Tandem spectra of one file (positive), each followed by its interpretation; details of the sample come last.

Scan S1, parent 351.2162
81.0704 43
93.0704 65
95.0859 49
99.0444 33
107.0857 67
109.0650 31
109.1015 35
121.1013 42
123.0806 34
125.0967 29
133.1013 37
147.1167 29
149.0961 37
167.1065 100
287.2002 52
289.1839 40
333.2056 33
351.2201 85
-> No annotation. RT = 4.4 min

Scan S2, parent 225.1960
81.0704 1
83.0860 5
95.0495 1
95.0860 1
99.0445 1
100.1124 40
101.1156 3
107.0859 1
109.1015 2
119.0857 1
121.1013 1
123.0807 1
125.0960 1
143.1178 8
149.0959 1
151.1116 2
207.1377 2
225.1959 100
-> Best structure, with high confidence: Dicyclohexylurea, O=C(NC1CCCCC1)NC1CCCCC1 (C13H24N2O, [M+H]+). Estimated probability 0.93. RT = 4.2 min.
Fragment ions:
225.1959 precursor
151.1116 C10H15O+ loss of C3H10N2
143.1178 C7H15N2O+ (piece *NC(=O)NC1CCCCC1)
109.1015 C8H13+ loss of C5H12N2O
100.1124 C6H14N+ (piece *NC1CCCCC1)
83.0860 C6H11+ (piece *C1CCCCC1)
Candidates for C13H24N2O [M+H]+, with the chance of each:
Dicyclohexylurea, O=C(NC1CCCCC1)NC1CCCCC1 (0.93)
not listed (0.07)

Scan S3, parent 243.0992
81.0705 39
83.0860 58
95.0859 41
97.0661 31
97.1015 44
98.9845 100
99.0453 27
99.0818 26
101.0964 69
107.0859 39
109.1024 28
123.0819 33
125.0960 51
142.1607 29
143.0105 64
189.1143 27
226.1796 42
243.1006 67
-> The ion is C13H16NaO3+. This ion alone may not settle the call. Estimated probability 0.93. RT = 4.1 min.
Fragment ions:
243.1006 precursor
143.0105 C7H4NaO2+ loss of C6H12O
125.0960 C8H13O+ loss of C5H3NaO2
107.0859 C8H11+ loss of C5H5NaO3
101.0964 C6H13O+ loss of C7H3NaO2
97.1015 C7H13+ loss of C6H3NaO3
95.0859 C7H11+ loss of C6H5NaO3
83.0860 C6H11+ loss of C7H5NaO3
81.0705 C6H9+ loss of C7H7NaO3

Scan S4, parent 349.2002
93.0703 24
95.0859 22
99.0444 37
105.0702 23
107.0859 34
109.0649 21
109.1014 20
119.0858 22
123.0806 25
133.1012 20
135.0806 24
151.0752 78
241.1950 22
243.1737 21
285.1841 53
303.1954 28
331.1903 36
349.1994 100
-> The ion is C20H29O5+. Estimated probability 1.00. RT = 4.1 min.
Fragment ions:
349.1994 precursor
331.1903 C20H27O4+ loss of H2O
303.1954 C19H27O3+ loss of CH2O2
285.1841 C19H25O2+ loss of CH2O2 + H2O
243.1737 C17H23O+ loss of C3H6O4
241.1950 C18H25+ loss of C2H4O5
151.0752 C9H11O2+ loss of C11H18O3
133.1012 C10H13+
119.0858 C9H11+
109.1014 C8H13+
109.0649 C7H9O+
107.0859 C8H11+
105.0702 C8H9+
99.0444 C5H7O2+
95.0859 C7H11+
93.0703 C7H9+

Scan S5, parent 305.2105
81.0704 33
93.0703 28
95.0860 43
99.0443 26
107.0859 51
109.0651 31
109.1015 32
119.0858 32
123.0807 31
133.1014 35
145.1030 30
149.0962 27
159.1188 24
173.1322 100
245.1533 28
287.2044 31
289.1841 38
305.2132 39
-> The ion is C19H29O3+. Estimated probability 1.00. RT = 4.3 min.
Fragment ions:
305.2132 precursor
245.1533 C16H21O2+ loss of C3H8O
173.1322 C13H17+ loss of C6H12O3
149.0962 C10H13O+ loss of C9H16O2
133.1014 C10H13+ loss of C9H16O3
119.0858 C9H11+ loss of C10H18O3
109.1015 C8H13+ loss of C11H16O3
109.0651 C7H9O+ loss of C12H20O2
107.0859 C8H11+ loss of C11H18O3
99.0443 C5H7O2+
95.0860 C7H11+
93.0703 C7H9+
81.0704 C6H9+

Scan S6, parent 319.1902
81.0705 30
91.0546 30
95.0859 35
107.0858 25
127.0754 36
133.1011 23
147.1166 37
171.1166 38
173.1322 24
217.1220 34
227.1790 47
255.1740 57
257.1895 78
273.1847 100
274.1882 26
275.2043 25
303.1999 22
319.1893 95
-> The ion is C19H27O4+. Estimated probability 0.99. RT = 4.3 min.
Fragment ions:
319.1893 precursor
273.1847 C18H25O2+ loss of CH2O2
257.1895 C18H25O+ loss of CH2O3
255.1740 C18H23O+ loss of CH2O2 + H2O
227.1790 C17H23+ loss of C2H4O4
217.1220 C14H17O2+ loss of C5H10O2
173.1322 C13H17+ loss of C6H10O4
171.1166 C13H15+ loss of C6H12O4
147.1166 C11H15+ loss of C8H12O4
133.1011 C10H13+ loss of C9H14O4
127.0754 C7H11O2+ loss of C12H16O2
107.0858 C8H11+
95.0859 C7H11+
91.0546 C7H7+
81.0705 C6H9+

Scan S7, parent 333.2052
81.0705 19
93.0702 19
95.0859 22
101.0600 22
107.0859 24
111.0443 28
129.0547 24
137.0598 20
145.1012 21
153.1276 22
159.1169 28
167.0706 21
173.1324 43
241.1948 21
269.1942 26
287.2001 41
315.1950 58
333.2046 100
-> The ion is C20H29O4+. Estimated probability 0.99. RT = 4.3 min.
Fragment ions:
333.2046 precursor
315.1950 C20H27O3+ loss of H2O
287.2001 C19H27O2+ loss of CH2O2
241.1948 C18H25+ loss of C2H4O4
173.1324 C13H17+ loss of C7H12O4
167.0706 C9H11O3+ loss of C11H18O
159.1169 C12H15+ loss of C8H14O4
153.1276 C10H17O+ loss of C10H12O3
145.1012 C11H13+ loss of C9H16O4
137.0598 C8H9O2+ loss of C12H20O2
129.0547 C6H9O3+
111.0443 C6H7O2+
107.0859 C8H11+
101.0600 C5H9O2+
95.0859 C7H11+
93.0702 C7H9+
81.0705 C6H9+

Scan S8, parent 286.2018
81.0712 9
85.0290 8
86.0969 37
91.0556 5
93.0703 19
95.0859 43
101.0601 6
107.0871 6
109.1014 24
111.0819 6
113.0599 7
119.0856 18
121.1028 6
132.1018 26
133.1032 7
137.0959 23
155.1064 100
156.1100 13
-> The ion is C15H28NO4+. Estimated probability 1.00. RT = 4.2 min.
Fragment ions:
155.1064 C9H15O2+ loss of C6H13NO2
137.0959 C9H13O+ loss of C6H15NO3
132.1018 C6H14NO2+ loss of C9H14O2
119.0856 C9H11+ loss of C6H17NO4
113.0599 C6H9O2+ loss of C9H19NO2
109.1014 C8H13+ loss of C7H15NO4
101.0601 C5H9O2+ loss of C10H19NO2
95.0859 C7H11+ loss of C8H17NO4
93.0703 C7H9+ loss of C8H19NO4
86.0969 C5H12N+
85.0290 C4H5O2+

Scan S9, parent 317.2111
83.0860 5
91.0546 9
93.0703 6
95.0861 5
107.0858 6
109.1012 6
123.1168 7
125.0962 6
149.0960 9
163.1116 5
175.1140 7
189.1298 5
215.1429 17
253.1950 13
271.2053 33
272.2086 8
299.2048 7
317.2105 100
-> The ion is C20H29O3+. Estimated probability 1.00. RT = 4.2 min.
Fragment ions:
317.2105 precursor
271.2053 C19H27O+ loss of CH2O2
253.1950 C19H25+ loss of CH2O2 + H2O
215.1429 C15H19O+ loss of C5H10O2
163.1116 C11H15O+ loss of C9H14O2
149.0960 C10H13O+ loss of C10H16O2
125.0962 C8H13O+ loss of C12H16O2
123.1168 C9H15+ loss of C11H14O3
109.1012 C8H13+
107.0858 C8H11+
95.0861 C7H11+
93.0703 C7H9+
91.0546 C7H7+
83.0860 C6H11+

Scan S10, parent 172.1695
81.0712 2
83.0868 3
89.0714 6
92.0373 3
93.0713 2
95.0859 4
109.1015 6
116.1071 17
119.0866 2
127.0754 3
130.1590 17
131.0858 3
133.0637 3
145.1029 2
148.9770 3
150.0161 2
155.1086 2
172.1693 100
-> Ion C10H22NO+, likely [M+H]+ of C10H21NO; structure open. Estimated probability 0.95. RT = 4.2 min.
Fragment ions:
172.1693 precursor
130.1590 C8H20N+ loss of C2H2O
116.1071 C6H14NO+ loss of C4H8
109.1015 C8H13+ loss of C2H9NO
95.0859 C7H11+ loss of C3H11NO

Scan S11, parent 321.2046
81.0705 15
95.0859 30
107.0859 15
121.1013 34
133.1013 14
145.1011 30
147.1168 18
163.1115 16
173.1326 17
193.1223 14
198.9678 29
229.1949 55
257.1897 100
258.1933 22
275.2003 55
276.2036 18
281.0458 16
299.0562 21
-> The ion is C19H29O4+. Estimated probability 1.00. RT = 4.1 min.
Fragment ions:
275.2003 C18H27O2+ loss of CH2O2
257.1897 C18H25O+ loss of CH2O2 + H2O
229.1949 C17H25+ loss of C2H4O4
193.1223 C12H17O2+ loss of C7H12O2
173.1326 C13H17+ loss of C6H12O4
163.1115 C11H15O+ loss of C8H14O3
147.1168 C11H15+ loss of C8H14O4
145.1011 C11H13+ loss of C8H16O4
133.1013 C10H13+ loss of C9H16O4
121.1013 C9H13+
107.0859 C8H11+
95.0859 C7H11+
81.0705 C6H9+

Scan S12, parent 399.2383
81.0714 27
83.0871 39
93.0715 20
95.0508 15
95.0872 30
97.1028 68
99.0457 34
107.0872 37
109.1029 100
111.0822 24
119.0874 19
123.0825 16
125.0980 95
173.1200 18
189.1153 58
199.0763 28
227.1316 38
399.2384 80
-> No confident match or formula. RT = 4.2 min

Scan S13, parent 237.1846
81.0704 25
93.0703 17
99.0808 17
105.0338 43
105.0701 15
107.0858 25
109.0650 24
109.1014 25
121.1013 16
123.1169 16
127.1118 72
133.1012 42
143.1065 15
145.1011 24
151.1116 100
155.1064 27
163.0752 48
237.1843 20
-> Ion C15H25O2+, likely [M+H]+ of C15H24O2; structure open. Estimated probability 0.91. RT = 4.4 min.
Fragment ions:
237.1843 precursor
155.1064 C9H15O2+ loss of C6H10
151.1116 C10H15O+ loss of C5H10O
143.1065 C8H15O2+ loss of C7H10
133.1012 C10H13+ loss of C5H12O2
127.1118 C8H15O+ loss of C7H10O
123.1169 C9H15+ loss of C6H10O2
121.1013 C9H13+ loss of C6H12O2
109.1014 C8H13+ loss of C7H12O2
109.0650 C7H9O+ loss of C8H16O
107.0858 C8H11+ loss of C7H14O2
105.0701 C8H9+ loss of C7H16O2
105.0338 C7H5O+ loss of C8H20O
99.0808 C6H11O+ loss of C9H14O
93.0703 C7H9+ loss of C8H16O2
81.0704 C6H9+ loss of C9H16O2

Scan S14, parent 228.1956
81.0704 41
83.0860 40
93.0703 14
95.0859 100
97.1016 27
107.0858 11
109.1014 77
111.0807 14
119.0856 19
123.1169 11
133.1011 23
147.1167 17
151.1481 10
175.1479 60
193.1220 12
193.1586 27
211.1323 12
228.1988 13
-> The ion is C13H26NO2+. Estimated probability 1.00. RT = 4.1 min.
Fragment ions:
228.1988 precursor
193.1586 C13H21O+ loss of H2O + NH3
175.1479 C13H19+ loss of 2 H2O + NH3
151.1481 C11H19+ loss of C2H7NO2
147.1167 C11H15+ loss of C2H11NO2
133.1011 C10H13+ loss of C3H13NO2
123.1169 C9H15+ loss of C4H11NO2
119.0856 C9H11+ loss of C4H15NO2
111.0807 C7H11O+ loss of C6H15NO
109.1014 C8H13+ loss of C5H13NO2
107.0858 C8H11+ loss of C5H15NO2
97.1016 C7H13+ loss of C6H13NO2
95.0859 C7H11+ loss of C6H15NO2
93.0703 C7H9+ loss of C6H17NO2
83.0860 C6H11+ loss of C7H15NO2
81.0704 C6H9+ loss of C7H17NO2

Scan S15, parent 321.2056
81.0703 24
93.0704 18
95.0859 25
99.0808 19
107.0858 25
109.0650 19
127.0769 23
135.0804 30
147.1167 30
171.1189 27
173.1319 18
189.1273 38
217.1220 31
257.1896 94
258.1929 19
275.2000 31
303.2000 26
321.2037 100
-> Unassigned. RT = 4.2 min

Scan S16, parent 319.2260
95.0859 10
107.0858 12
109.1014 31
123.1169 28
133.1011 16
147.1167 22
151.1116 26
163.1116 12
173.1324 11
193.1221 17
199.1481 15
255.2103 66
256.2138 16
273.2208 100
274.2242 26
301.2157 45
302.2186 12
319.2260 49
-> The ion is C20H31O3+. Estimated probability 1.00. RT = 4.4 min.
Fragment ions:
319.2260 precursor
301.2157 C20H29O2+ loss of H2O
273.2208 C19H29O+ loss of CH2O2
255.2103 C19H27+ loss of CH2O2 + H2O
199.1481 C15H19+ loss of C5H12O3
193.1221 C12H17O2+ loss of C8H14O
173.1324 C13H17+ loss of C7H14O3
163.1116 C11H15O+ loss of C9H16O2
151.1116 C10H15O+ loss of C10H16O2
147.1167 C11H15+ loss of C9H16O3
133.1011 C10H13+ loss of C10H18O3
123.1169 C9H15+ loss of C11H16O3
109.1014 C8H13+
107.0858 C8H11+
95.0859 C7H11+

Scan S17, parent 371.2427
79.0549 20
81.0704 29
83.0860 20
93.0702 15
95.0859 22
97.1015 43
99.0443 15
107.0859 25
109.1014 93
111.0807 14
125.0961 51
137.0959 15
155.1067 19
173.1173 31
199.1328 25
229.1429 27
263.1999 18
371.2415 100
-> Level 4: C20H34O6 | [M+H]+. RT = 4.1 min.
Fragment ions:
371.2415 precursor
263.1999 C17H27O2+ loss of C3H8O4
229.1429 C12H21O4+ loss of C8H14O2
199.1328 C11H19O3+ loss of C9H16O3
173.1173 C9H17O3+ loss of C11H18O3
155.1067 C9H15O2+
137.0959 C9H13O+
125.0961 C8H13O+
111.0807 C7H11O+
109.1014 C8H13+
107.0859 C8H11+
99.0443 C5H7O2+
97.1015 C7H13+
95.0859 C7H11+
93.0702 C7H9+
83.0860 C6H11+
81.0704 C6H9+
79.0549 C6H7+

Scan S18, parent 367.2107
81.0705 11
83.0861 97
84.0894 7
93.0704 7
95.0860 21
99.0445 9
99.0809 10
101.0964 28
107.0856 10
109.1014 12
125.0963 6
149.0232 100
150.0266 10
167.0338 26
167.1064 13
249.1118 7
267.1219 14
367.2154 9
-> Ion C20H31O6+, likely [M+H]+ of C20H30O6; structure open. Estimated probability 0.92. RT = 4.4 min.
Fragment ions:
367.2154 precursor
267.1219 C14H19O5+ loss of C6H12O
249.1118 C14H17O4+ loss of C6H14O2
167.1064 C10H15O2+
167.0338 C8H7O4+
149.0232 C8H5O3+
125.0963 C8H13O+
109.1014 C8H13+
107.0856 C8H11+
101.0964 C6H13O+
99.0809 C6H11O+
99.0445 C5H7O2+
95.0860 C7H11+
93.0704 C7H9+
83.0861 C6H11+
81.0705 C6H9+
Candidates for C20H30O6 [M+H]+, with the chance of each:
bis(6-hydroxyhexyl) benzene-1,3-dicarboxylate, O=C(OCCCCCCO)c1cccc(C(=O)OCCCCCCO)c1 (0.13)
bis(6-hydroxyhexyl) benzene-1,4-dicarboxylate, O=C(OCCCCCCO)c1ccc(C(=O)OCCCCCCO)cc1 (0.07)
not listed (0.80)

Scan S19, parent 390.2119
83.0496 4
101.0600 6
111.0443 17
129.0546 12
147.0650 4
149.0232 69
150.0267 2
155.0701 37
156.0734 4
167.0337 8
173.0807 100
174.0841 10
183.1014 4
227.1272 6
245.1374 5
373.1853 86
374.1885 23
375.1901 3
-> Ion C18H32NO8+, likely [M+NH4]+ of C18H28O8; structure open. Estimated probability 0.95. RT = 4.4 min.
Fragment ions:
373.1853 C18H29O8+ loss of NH3
227.1272 C12H19O4+ loss of C6H13NO4
173.0807 C8H13O4+
167.0337 C8H7O4+
155.0701 C8H11O3+
149.0232 C8H5O3+
129.0546 C6H9O3+
111.0443 C6H7O2+
101.0600 C5H9O2+

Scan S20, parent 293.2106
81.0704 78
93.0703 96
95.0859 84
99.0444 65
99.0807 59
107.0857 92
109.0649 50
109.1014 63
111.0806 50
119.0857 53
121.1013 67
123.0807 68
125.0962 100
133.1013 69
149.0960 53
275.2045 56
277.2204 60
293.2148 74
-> Unassigned. RT = 4.5 min

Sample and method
Study organism: Bike
Instrument: Q Exactive
Study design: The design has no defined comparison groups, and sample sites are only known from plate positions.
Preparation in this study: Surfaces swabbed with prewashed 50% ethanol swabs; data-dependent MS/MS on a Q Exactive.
Extract: 50% ethanol swab
Material: swab of bike, helmet or lock surface
Setting: bike and helmet surfaces
Data set: Wide MS Course Human Habitat Group 1
